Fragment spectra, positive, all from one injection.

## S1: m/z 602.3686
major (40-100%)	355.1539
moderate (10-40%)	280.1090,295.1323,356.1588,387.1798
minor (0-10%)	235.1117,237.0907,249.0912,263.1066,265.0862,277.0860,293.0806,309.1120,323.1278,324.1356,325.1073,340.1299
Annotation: Unassigned. Collision energy 27.5.

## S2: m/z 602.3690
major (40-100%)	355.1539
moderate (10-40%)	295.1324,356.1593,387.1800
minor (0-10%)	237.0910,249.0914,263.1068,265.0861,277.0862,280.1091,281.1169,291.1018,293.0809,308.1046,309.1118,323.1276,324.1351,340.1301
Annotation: Unassigned. Collision energy 27.5.

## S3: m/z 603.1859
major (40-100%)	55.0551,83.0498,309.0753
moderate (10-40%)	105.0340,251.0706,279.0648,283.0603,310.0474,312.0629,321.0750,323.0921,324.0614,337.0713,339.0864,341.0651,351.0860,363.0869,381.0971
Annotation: No confident match or formula. Collision energy 27.5.

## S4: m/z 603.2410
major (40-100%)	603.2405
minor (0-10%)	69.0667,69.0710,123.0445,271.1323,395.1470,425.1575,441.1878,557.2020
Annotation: Peaks explained: 557.2020 C27H34NaO11+, 441.1878 C23H30NaO7+, 425.1575 C22H26NaO7+, 395.1470 C21H24NaO6+, 123.0445 C7H7O2+. C29H40NaO12+; most likely C29H40O12 as [M+Na]+. No structure assigned. Collision energy 27.5.

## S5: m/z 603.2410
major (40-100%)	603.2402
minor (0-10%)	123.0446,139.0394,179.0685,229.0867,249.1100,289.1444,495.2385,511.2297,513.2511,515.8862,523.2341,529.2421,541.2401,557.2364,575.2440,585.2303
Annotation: Peaks explained: 557.2364 C28H38NaO10+, 541.2401 C28H38NaO9+, 529.2421 C27H38NaO9+, 249.1100 C12H18NaO4+. C29H40NaO12+; most likely C29H40O12 as [M+Na]+. No structure assigned. Collision energy 27.5.

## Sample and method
Species named by the depositors: Schisandra chinensis
Mass spectrometer: Q Exactive
Title: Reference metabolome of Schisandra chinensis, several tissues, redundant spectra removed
